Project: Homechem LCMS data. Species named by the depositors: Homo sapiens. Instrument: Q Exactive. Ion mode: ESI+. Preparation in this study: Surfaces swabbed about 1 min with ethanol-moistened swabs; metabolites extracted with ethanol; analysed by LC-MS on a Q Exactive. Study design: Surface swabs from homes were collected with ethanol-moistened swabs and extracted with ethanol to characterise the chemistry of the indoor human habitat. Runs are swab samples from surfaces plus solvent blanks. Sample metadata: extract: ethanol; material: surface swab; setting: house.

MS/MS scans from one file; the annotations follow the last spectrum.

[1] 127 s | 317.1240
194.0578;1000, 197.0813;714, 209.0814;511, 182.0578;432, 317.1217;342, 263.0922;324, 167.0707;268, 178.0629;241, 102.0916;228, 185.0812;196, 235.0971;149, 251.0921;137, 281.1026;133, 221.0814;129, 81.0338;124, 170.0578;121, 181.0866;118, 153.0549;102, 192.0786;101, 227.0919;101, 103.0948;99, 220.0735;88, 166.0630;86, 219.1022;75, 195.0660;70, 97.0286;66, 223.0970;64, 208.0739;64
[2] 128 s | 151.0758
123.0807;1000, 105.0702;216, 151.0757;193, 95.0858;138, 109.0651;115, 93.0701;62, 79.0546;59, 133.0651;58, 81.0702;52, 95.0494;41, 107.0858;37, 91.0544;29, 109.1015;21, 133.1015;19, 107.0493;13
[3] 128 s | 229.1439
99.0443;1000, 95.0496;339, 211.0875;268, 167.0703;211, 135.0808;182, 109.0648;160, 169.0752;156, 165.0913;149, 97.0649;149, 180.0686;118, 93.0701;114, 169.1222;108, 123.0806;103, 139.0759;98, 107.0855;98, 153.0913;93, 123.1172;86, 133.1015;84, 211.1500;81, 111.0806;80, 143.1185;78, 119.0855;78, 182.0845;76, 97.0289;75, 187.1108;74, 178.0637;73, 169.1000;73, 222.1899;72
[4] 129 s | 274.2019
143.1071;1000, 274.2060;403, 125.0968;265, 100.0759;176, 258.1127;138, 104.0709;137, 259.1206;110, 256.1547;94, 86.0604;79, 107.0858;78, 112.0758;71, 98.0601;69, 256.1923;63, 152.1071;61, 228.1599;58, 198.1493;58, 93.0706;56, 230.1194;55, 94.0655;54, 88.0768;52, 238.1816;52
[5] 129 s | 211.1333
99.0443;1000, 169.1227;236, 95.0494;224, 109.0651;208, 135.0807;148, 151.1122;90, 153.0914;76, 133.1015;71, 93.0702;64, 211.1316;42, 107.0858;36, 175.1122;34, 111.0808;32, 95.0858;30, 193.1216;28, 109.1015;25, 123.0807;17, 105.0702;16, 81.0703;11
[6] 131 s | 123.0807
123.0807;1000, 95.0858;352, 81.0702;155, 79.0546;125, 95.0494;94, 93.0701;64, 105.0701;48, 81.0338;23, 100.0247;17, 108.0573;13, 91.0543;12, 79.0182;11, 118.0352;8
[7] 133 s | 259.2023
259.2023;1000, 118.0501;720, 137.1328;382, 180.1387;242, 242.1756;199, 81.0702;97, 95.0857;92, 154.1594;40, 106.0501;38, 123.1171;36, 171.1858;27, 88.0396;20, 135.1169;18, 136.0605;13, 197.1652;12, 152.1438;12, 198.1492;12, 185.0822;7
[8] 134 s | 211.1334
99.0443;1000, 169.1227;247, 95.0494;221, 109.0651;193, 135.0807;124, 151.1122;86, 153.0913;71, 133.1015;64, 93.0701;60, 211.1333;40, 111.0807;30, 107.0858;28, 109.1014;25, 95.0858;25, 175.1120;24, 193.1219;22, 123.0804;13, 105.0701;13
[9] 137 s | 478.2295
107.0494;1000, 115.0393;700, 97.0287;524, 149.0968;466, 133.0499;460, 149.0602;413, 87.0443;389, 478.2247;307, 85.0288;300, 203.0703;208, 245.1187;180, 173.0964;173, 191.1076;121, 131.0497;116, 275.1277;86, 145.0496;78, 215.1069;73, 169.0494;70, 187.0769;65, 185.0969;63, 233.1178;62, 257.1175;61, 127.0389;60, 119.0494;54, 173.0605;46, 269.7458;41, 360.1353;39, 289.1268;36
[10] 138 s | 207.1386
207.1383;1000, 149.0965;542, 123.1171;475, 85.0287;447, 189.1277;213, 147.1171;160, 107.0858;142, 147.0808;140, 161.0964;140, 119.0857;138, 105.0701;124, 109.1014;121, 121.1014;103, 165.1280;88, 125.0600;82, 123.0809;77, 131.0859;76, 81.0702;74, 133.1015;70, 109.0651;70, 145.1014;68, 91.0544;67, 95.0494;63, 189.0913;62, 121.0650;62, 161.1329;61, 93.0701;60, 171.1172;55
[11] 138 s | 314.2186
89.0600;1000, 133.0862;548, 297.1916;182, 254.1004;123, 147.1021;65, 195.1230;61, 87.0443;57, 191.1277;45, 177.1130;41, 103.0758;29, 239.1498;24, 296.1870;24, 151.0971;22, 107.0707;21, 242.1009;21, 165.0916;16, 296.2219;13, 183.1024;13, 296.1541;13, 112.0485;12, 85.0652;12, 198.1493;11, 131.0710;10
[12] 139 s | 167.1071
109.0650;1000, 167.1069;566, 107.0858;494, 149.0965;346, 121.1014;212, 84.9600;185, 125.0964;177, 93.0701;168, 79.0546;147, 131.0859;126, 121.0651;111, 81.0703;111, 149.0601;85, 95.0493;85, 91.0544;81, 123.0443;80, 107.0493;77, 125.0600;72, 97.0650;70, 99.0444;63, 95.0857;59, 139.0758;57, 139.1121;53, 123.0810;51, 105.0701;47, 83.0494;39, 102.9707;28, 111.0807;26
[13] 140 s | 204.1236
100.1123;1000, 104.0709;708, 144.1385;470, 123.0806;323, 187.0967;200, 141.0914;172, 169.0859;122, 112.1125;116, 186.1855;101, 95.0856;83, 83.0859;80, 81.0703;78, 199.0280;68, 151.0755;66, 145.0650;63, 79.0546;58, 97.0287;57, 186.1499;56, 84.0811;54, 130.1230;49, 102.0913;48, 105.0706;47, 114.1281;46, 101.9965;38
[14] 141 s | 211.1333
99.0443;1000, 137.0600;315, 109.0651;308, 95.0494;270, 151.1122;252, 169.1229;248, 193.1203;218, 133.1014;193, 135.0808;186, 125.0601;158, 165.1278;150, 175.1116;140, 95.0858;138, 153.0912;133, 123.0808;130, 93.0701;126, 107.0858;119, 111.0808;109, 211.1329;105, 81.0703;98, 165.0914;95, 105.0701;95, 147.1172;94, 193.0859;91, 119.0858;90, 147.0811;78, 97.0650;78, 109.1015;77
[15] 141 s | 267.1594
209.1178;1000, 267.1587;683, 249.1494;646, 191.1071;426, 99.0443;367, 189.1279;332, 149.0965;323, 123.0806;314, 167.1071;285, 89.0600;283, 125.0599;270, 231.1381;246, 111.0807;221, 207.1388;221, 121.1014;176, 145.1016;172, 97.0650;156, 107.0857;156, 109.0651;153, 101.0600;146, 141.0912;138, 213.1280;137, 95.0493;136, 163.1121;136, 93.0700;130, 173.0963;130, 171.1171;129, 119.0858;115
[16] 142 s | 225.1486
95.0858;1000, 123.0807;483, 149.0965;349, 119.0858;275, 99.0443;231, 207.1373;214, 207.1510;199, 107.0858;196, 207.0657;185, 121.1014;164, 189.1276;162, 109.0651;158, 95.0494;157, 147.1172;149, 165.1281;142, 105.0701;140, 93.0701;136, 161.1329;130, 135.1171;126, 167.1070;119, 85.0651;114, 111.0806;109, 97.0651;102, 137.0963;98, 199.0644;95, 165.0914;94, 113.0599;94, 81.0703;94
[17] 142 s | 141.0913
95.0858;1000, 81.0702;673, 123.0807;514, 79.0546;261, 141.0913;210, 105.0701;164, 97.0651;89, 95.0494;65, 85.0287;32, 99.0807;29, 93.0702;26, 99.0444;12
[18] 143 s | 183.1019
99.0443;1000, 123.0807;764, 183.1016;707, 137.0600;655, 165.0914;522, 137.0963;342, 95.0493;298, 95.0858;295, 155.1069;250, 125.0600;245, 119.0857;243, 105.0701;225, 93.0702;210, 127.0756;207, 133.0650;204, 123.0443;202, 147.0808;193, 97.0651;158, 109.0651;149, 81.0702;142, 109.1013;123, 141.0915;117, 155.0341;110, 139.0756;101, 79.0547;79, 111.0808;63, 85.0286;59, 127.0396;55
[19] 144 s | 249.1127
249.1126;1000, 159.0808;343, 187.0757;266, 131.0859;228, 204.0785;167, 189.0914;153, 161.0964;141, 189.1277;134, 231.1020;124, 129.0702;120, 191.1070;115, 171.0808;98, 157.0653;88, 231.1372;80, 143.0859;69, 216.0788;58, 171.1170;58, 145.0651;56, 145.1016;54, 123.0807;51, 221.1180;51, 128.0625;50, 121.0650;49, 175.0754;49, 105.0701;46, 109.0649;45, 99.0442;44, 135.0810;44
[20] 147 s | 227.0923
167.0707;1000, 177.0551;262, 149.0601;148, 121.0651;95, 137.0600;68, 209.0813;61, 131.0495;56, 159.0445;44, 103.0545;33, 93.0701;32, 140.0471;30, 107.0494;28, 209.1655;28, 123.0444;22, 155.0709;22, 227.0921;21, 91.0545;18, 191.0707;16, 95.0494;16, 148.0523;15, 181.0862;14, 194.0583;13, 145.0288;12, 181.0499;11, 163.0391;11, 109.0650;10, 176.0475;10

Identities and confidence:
1 (317.1240): Likely formula C14H20O8 ([M+H]+, ion C14H21O8+).
Fragment ions: 317.1217: C14H21O8+ (precursor); 281.1026: C14H17O6+ (loss of 2 H2O); 263.0922: C14H15O5+ (loss of 3 H2O); 251.0921: C13H15O5+ (loss of CH6O3); 235.0971: C13H15O4+ (loss of CH6O4); 227.0919: C11H15O5+ (loss of C3H6O3); 223.0970: C12H15O4+ (loss of C2H6O4); 221.0814: C12H13O4+ (loss of C2H8O4); 219.1022: C13H15O3+ (loss of CH6O5); 209.0814: C11H13O4+ (loss of C3H8O4); 197.0813: C10H13O4+ (loss of C4H8O4); 195.0660: C10H11O4+ (loss of C4H10O4); 194.0578: C10H10O4+•; 192.0786: C11H12O3+•; 185.0812: C9H13O4+ (loss of C5H8O4); 182.0578: C9H10O4+•; 181.0866: C10H13O3+ (loss of C4H8O5); 178.0629: C10H10O3+•; 170.0578: C8H10O4+•; 167.0707: C9H11O3+ (loss of C5H10O5); 153.0549: C8H9O3+ (loss of C6H12O5); 97.0286: C5H5O2+; 81.0338: C5H5O+
2 (151.0758): The ion is C9H11O2+. May be an in-source fragment. Confidence 1.00.
Fragment ions: 151.0757: C9H11O2+ (precursor); 133.0651: C9H9O+ (loss of H2O); 109.0651: C7H9O+ (loss of C2H2O); 105.0702: C8H9+ (loss of CH2O2); 95.0858: C7H11+ (loss of C2O2); 95.0494: C6H7O+ (loss of C3H4O); 93.0701: C7H9+ (loss of C2H2O2); 81.0702: C6H9+ (loss of C3H2O2); 79.0546: C6H7+ (loss of C3H4O2)
3 (229.1439): Likely formula C12H20O4 ([M+H]+, ion C12H21O4+).
Fragment ions: 169.1222: C10H17O2+ (loss of C2H4O2); 167.0703: C9H11O3+ (loss of C3H10O); 165.0913: C10H13O2+ (loss of C2H8O2); 153.0913: C9H13O2+ (loss of C3H8O2); 139.0759: C8H11O2+ (loss of C4H10O2); 133.1015: C10H13+ (loss of C2H8O4); 123.1172: C9H15+ (loss of C3H6O4); 119.0855: C9H11+ (loss of C3H10O4); 111.0806: C7H11O+ (loss of C5H10O3); 109.0648: C7H9O+ (loss of C5H12O3); 107.0855: C8H11+ (loss of C4H10O4); 99.0443: C5H7O2+ (loss of C7H14O2); 97.0649: C6H9O+ (loss of C6H12O3); 97.0289: C5H5O2+ (loss of C7H16O2); 95.0496: C6H7O+ (loss of C6H14O3); 93.0701: C7H9+ (loss of C5H12O4)
4 (274.2019): Best ion formula, uncertain: C14H28NO4+. Confidence 0.89.
Fragment ions: 256.1923: C14H26NO3+ (loss of H2O); 238.1816: C14H24NO2+ (loss of 2 H2O); 228.1599: C12H22NO3+ (loss of C2H6O); 198.1493: C11H20NO2+ (loss of C3H8O2); 143.1071: C8H15O2+ (loss of C6H13NO2); 112.0758: C6H10NO+ (loss of C8H18O3); 107.0858: C8H11+ (loss of C6H17NO4); 104.0709: C4H10NO2+ (loss of C10H18O2); 100.0759: C5H10NO+ (loss of C9H18O3); 98.0601: C5H8NO+ (loss of C9H20O3); 94.0655: C6H8N+ (loss of C8H20O4); 93.0706: C7H9+ (loss of C7H19NO4); 88.0768: C4H10NO+ (loss of C10H18O3); 86.0604: C4H8NO+ (loss of C10H20O3)
5 (211.1333): The ion is C12H19O3+.
Fragment ions: 211.1316: C12H19O3+ (precursor); 169.1227: C10H17O2+ (loss of C2H2O); 153.0914: C9H13O2+ (loss of C3H6O); 151.1122: C10H15O+ (loss of C2H4O2); 133.1015: C10H13+ (loss of C2H6O3); 109.0651: C7H9O+ (loss of C5H10O2); 99.0443: C5H7O2+ (loss of C7H12O); 95.0494: C6H7O+ (loss of C6H12O2); 93.0702: C7H9+ (loss of C5H10O3)
6 (123.0807): The ion is C8H11O+.
Fragment ions: 105.0701: C8H9+ (loss of H2O); 95.0858: C7H11+ (loss of CO); 95.0494: C6H7O+ (loss of C2H4); 93.0701: C7H9+ (loss of CH2O); 81.0702: C6H9+ (loss of C2H2O); 81.0338: C5H5O+ (loss of C3H6); 79.0546: C6H7+ (loss of C2H4O)
7 (259.2023): Ion C13H27N2O3+; neutral C13H26N2O3, RDBE 2; structure open.
Fragment ions: 259.2023: C13H27N2O3+ (precursor); 242.1756: C13H24NO3+ (loss of NH3); 180.1387: C11H18NO+ (loss of C2H9NO2); 154.1594: C10H20N+ (loss of C3H7NO3); 137.1328: C10H17+ (loss of C3H10N2O3); 123.1171: C9H15+ (loss of C4H12N2O3); 118.0501: C4H8NO3+ (loss of C9H19N); 106.0501: C3H8NO3+ (loss of C10H19N); 95.0857: C7H11+ (loss of C6H16N2O3); 81.0702: C6H9+ (loss of C7H18N2O3)
8 (211.1334): The ion is C12H19O3+. Confidence 1.00.
Fragment ions: 211.1333: C12H19O3+ (precursor); 169.1227: C10H17O2+ (loss of C2H2O); 153.0913: C9H13O2+ (loss of C3H6O); 151.1122: C10H15O+ (loss of C2H4O2); 133.1015: C10H13+ (loss of C2H6O3); 109.0651: C7H9O+ (loss of C5H10O2); 99.0443: C5H7O2+ (loss of C7H12O); 95.0494: C6H7O+ (loss of C6H12O2); 93.0701: C7H9+ (loss of C5H10O3)
9 (478.2295): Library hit: CC(CCc1ccc(O)cc1)OC1OC(COC2OCC(O)(CO)C2O)C(O)C(O)C1O; C21H32O11; [M+NH4]+. A positional isomer or stereoisomer could give the same spectrum. Belongs to Lipids and lipid-like molecules > Fatty Acyls.
Fragment ions: 478.2247: C21H36NO11+ (precursor); 245.1187: C15H17O3+; 233.1178: C14H17O3+; 215.1069: C14H15O2+; 203.0703: C12H11O3+; 191.1076: C12H15O2+; 185.0969: C13H13O+; 173.0964: C12H13O+; 173.0605: C11H9O2+; 169.0494: C8H9O4+; 149.0968: C10H13O+; 149.0602: C9H9O2+; 145.0496: C6H9O4+; 133.0499: C5H9O4+; 131.0497: C9H7O+; 127.0389: C6H7O3+; 119.0494: C8H7O+; 115.0393: C5H7O3+; 107.0494: C7H7O+; 97.0287: C5H5O2+; 87.0443: C4H7O2+; 85.0288: C4H5O2+
10 (207.1386): The ion is C13H19O2+.
Fragment ions: 207.1383: C13H19O2+ (precursor); 189.1277: C13H17O+ (loss of H2O); 171.1172: C13H15+ (loss of 2 H2O); 165.1280: C11H17O+ (loss of C2H2O); 161.1329: C12H17+ (loss of CH2O2); 161.0964: C11H13O+ (loss of C2H6O); 149.0965: C10H13O+ (loss of C3H6O); 147.1171: C11H15+ (loss of C2H4O2); 147.0808: C10H11O+ (loss of C3H8O); 145.1014: C11H13+ (loss of C2H6O2); 133.1015: C10H13+ (loss of C3H6O2); 131.0859: C10H11+ (loss of C3H8O2); 125.0600: C7H9O2+ (loss of C6H10); 123.1171: C9H15+ (loss of C4H4O2); 121.0650: C8H9O+ (loss of C5H10O); 119.0857: C9H11+ (loss of C4H8O2); 109.1014: C8H13+ (loss of C5H6O2); 109.0651: C7H9O+ (loss of C6H10O); 107.0858: C8H11+ (loss of C5H8O2); 105.0701: C8H9+ (loss of C5H10O2); 95.0494: C6H7O+ (loss of C7H12O); 93.0701: C7H9+ (loss of C6H10O2); 91.0544: C7H7+ (loss of C6H12O2); 85.0287: C4H5O2+ (loss of C9H14); 81.0702: C6H9+ (loss of C7H10O2)
11 (314.2186): Likely formula C13H28O7 ([M+NH4]+, ion C13H32NO7+). Likely class: Organooxygen compounds. Confidence 0.99.
Fragment ions: 297.1916: C13H29O7+ (loss of NH3); 195.1230: C8H19O5+ (loss of C5H13NO2); 147.1021: C7H15O3+ (loss of C6H17NO4); 133.0862: C6H13O3+ (loss of C7H19NO4); 89.0600: C4H9O2+; 87.0443: C4H7O2+
Chance of each structure for C13H28O7 [M+NH4]+: hexaethylene glycol monomethyl ether, COCCOCCOCCOCCOCCOCCO: 0.30; OCCCOCCOCCOCCOCCOCCO: 0.25; CC(O)COCCOCCOCCOCCOCCO: 0.07; other: 0.38
12 (167.1071): The ion is C10H15O2+. Confidence 1.00.
Fragment ions: 167.1069: C10H15O2+ (precursor); 149.0965: C10H13O+ (loss of H2O); 139.1121: C9H15O+ (loss of CO); 139.0758: C8H11O2+ (loss of C2H4); 131.0859: C10H11+ (loss of 2 H2O); 125.0600: C7H9O2+ (loss of C3H6); 123.0443: C7H7O2+ (loss of C3H8); 121.0651: C8H9O+ (loss of C2H6O); 109.0650: C7H9O+ (loss of C3H6O); 107.0858: C8H11+ (loss of C2H4O2); 107.0493: C7H7O+ (loss of C3H8O); 105.0701: C8H9+ (loss of C2H6O2); 99.0444: C5H7O2+ (loss of C5H8); 97.0650: C6H9O+ (loss of C4H6O); 95.0857: C7H11+ (loss of C3H4O2); 95.0493: C6H7O+ (loss of C4H8O); 93.0701: C7H9+ (loss of C3H6O2); 91.0544: C7H7+ (loss of C3H8O2); 81.0703: C6H9+ (loss of C4H6O2); 79.0546: C6H7+ (loss of C4H8O2)
13 (204.1236): The ion is C9H18NO4+. Likely class: Carboxylic acids and derivatives. Confidence 0.98.
Fragment ions: 187.0967: C9H15O4+ (loss of NH3); 169.0859: C9H13O3+ (loss of H2O + NH3); 151.0755: C9H11O2+ (loss of 2 H2O + NH3); 141.0914: C8H13O2+ (loss of CH5NO2); 130.1230: C7H16NO+ (loss of C2H2O3); 114.1281: C7H16N+ (loss of C2H2O4); 112.1125: C7H14N+ (loss of C2H4O4); 105.0706: C8H9+ (loss of CH9NO4); 104.0709: C4H10NO2+ (loss of C5H8O2); 102.0913: C5H12NO+ (loss of C4H6O3); 100.1123: C6H14N+ (loss of C3H4O4); 97.0287: C5H5O2+ (loss of C4H13NO2); 95.0856: C7H11+ (loss of C2H7NO4); 84.0811: C5H10N+ (loss of C4H8O4); 83.0859: C6H11+ (loss of C3H7NO4); 81.0703: C6H9+ (loss of C3H9NO4); 79.0546: C6H7+ (loss of C3H11NO4)
14 (211.1333): Level 3: related to the [M+H-H2O]+ ion of Dihydrojasmonic Acid, CCCCCC1C(=O)CCC1CC(=O)O, with +O (+15.9949 Da). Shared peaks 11, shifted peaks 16. Ion formula C12H19O3+. The scaffold is a hypothesis.
Fragment ions: 211.1329: C12H19O3+ (precursor); 175.1116: C12H15O+ (loss of 2 H2O); 169.1229: C10H17O2+ (loss of C2H2O); 165.1278: C11H17O+ (loss of CH2O2); 153.0912: C9H13O2+ (loss of C3H6O); 151.1122: C10H15O+ (loss of C2H4O2); 147.0811: C10H11O+ (loss of C2H8O2); 137.0600: C8H9O2+ (loss of C4H10O); 133.1014: C10H13+ (loss of C2H6O3); 125.0601: C7H9O2+ (loss of C5H10O); 119.0858: C9H11+ (loss of C3H8O3); 111.0808: C7H11O+ (loss of C5H8O2); 109.1015: C8H13+ (loss of C4H6O3); 109.0651: C7H9O+ (loss of C5H10O2); 107.0858: C8H11+ (loss of C4H8O3); 105.0701: C8H9+ (loss of C4H10O3); 99.0443: C5H7O2+ (loss of C7H12O); 97.0650: C6H9O+ (loss of C6H10O2); 95.0858: C7H11+ (loss of C5H8O3); 95.0494: C6H7O+ (loss of C6H12O2); 93.0701: C7H9+ (loss of C5H10O3); 81.0703: C6H9+ (loss of C6H10O3)
15 (267.1594): The ion is C15H23O4+.
Fragment ions: 267.1587: C15H23O4+ (precursor); 249.1494: C15H21O3+ (loss of H2O); 231.1381: C15H19O2+ (loss of 2 H2O); 213.1280: C15H17O+ (loss of 3 H2O); 209.1178: C12H17O3+ (loss of C3H6O); 207.1388: C13H19O2+ (loss of C2H4O2); 191.1071: C12H15O2+ (loss of C3H8O2); 189.1279: C13H17O+ (loss of C2H6O3); 173.0963: C12H13O+ (loss of C3H10O3); 171.1171: C13H15+ (loss of C2H8O4); 167.1071: C10H15O2+ (loss of C5H8O2); 163.1121: C11H15O+ (loss of C4H8O3); 149.0965: C10H13O+ (loss of C5H10O3); 145.1016: C11H13+ (loss of C4H10O4); 141.0912: C8H13O2+ (loss of C7H10O2); 125.0599: C7H9O2+ (loss of C8H14O2); 119.0858: C9H11+ (loss of C6H12O4); 111.0807: C7H11O+ (loss of C8H12O3); 109.0651: C7H9O+ (loss of C8H14O3); 107.0857: C8H11+ (loss of C7H12O4); 101.0600: C5H9O2+ (loss of C10H14O2); 99.0443: C5H7O2+ (loss of C10H16O2); 97.0650: C6H9O+ (loss of C9H14O3); 95.0493: C6H7O+ (loss of C9H16O3); 93.0700: C7H9+ (loss of C8H14O4)
16 (225.1486): Likely formula C13H20O3 ([M+H]+, ion C13H21O3+). Confidence 0.86.
Fragment ions: 189.1276: C13H17O+ (loss of 2 H2O); 167.1070: C10H15O2+ (loss of C3H6O); 165.1281: C11H17O+ (loss of C2H4O2); 165.0914: C10H13O2+ (loss of C3H8O); 161.1329: C12H17+ (loss of CH2O2 + H2O); 149.0965: C10H13O+ (loss of C3H8O2); 147.1172: C11H15+ (loss of C2H6O3); 137.0963: C9H13O+ (loss of C4H8O2); 135.1171: C10H15+ (loss of C3H6O3); 119.0858: C9H11+ (loss of C4H10O3); 113.0599: C6H9O2+ (loss of C7H12O); 111.0806: C7H11O+ (loss of C6H10O2); 109.0651: C7H9O+ (loss of C6H12O2); 107.0858: C8H11+ (loss of C5H10O3); 105.0701: C8H9+ (loss of C5H12O3); 99.0443: C5H7O2+ (loss of C8H14O); 97.0651: C6H9O+ (loss of C7H12O2); 95.0858: C7H11+ (loss of C6H10O3); 95.0494: C6H7O+ (loss of C7H14O2); 93.0701: C7H9+ (loss of C6H12O3); 85.0651: C5H9O+ (loss of C8H12O2); 81.0703: C6H9+ (loss of C7H12O3)
17 (141.0913): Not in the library, but it fragments like Terrein (CC=CC1=CC(=O)C(O)C1O) offset by -13.9793 = +H2 -O. 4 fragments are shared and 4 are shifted. So [M+H]+ of C8H12O2. Reads as a carbonyl reduced to CH2.
Fragment ions: 141.0913: C8H13O2+ (precursor); 105.0701: C8H9+ (loss of 2 H2O); 97.0651: C6H9O+ (loss of C2H4O); 95.0858: C7H11+ (loss of CH2O2); 95.0494: C6H7O+ (loss of C2H6O); 93.0702: C7H9+ (loss of CH4O2); 81.0702: C6H9+ (loss of C2H4O2); 79.0546: C6H7+ (loss of C2H6O2)
18 (183.1019): The ion is C10H15O3+. Confidence 1.00.
Fragment ions: 183.1016: C10H15O3+ (precursor); 165.0914: C10H13O2+ (loss of H2O); 155.1069: C9H15O2+ (loss of CO); 147.0808: C10H11O+ (loss of 2 H2O); 141.0915: C8H13O2+ (loss of C2H2O); 139.0756: C8H11O2+ (loss of C2H4O); 137.0963: C9H13O+ (loss of CH2O2); 137.0600: C8H9O2+ (loss of C2H6O); 133.0650: C9H9O+ (loss of CH6O2); 127.0756: C7H11O2+ (loss of C3H4O); 127.0396: C6H7O3+ (loss of C4H8); 125.0600: C7H9O2+ (loss of C3H6O); 123.0443: C7H7O2+ (loss of C3H8O); 119.0857: C9H11+ (loss of CH2O2 + H2O); 111.0808: C7H11O+ (loss of C3H4O2); 109.1013: C8H13+ (loss of C2H2O3); 109.0651: C7H9O+ (loss of C3H6O2); 105.0701: C8H9+ (loss of C2H6O3); 99.0443: C5H7O2+ (loss of C5H8O); 97.0651: C6H9O+ (loss of C4H6O2); 95.0858: C7H11+ (loss of C3H4O3); 95.0493: C6H7O+ (loss of C4H8O2); 93.0702: C7H9+ (loss of C3H6O3); 85.0286: C4H5O2+ (loss of C6H10O); 81.0702: C6H9+ (loss of C4H6O3); 79.0547: C6H7+ (loss of C4H8O3)
19 (249.1127): The ion is C14H17O4+. Confidence 1.00.
Fragment ions: 249.1126: C14H17O4+ (precursor); 231.1020: C14H15O3+ (loss of H2O); 221.1180: C13H17O3+ (loss of CO); 216.0788: C13H12O3+•; 204.0785: C12H12O3+•; 191.1070: C12H15O2+ (loss of C2H2O2); 189.0914: C12H13O2+ (loss of C2H4O2); 187.0757: C12H11O2+ (loss of C2H6O2); 175.0754: C11H11O2+ (loss of C3H6O2); 171.1170: C13H15+ (loss of CH2O4); 171.0808: C12H11O+ (loss of C2H6O3); 161.0964: C11H13O+ (loss of C3H4O3); 159.0808: C11H11O+ (loss of C3H6O3); 157.0653: C11H9O+ (loss of C3H8O3); 145.1016: C11H13+ (loss of C3H4O4); 145.0651: C10H9O+ (loss of C4H8O3); 143.0859: C11H11+ (loss of C3H6O4); 131.0859: C10H11+ (loss of C4H6O4); 129.0702: C10H9+ (loss of C4H8O4); 128.0625: C10H8+•; 121.0650: C8H9O+ (loss of C6H8O3); 109.0649: C7H9O+ (loss of C7H8O3); 105.0701: C8H9+ (loss of C6H8O4); 99.0442: C5H7O2+ (loss of C9H10O2)
20 (227.0923): Likely formula C11H14O5 ([M+H]+, ion C11H15O5+). Confidence 0.98.
Fragment ions: 227.0921: C11H15O5+ (precursor); 209.0813: C11H13O4+ (loss of H2O); 177.0551: C10H9O3+ (loss of CH6O2); 167.0707: C9H11O3+ (loss of C2H4O2); 159.0445: C10H7O2+ (loss of CH8O3); 149.0601: C9H9O2+ (loss of C2H6O3); 137.0600: C8H9O2+ (loss of C3H6O3); 131.0495: C9H7O+ (loss of C2H8O4); 121.0651: C8H9O+ (loss of C3H6O4)
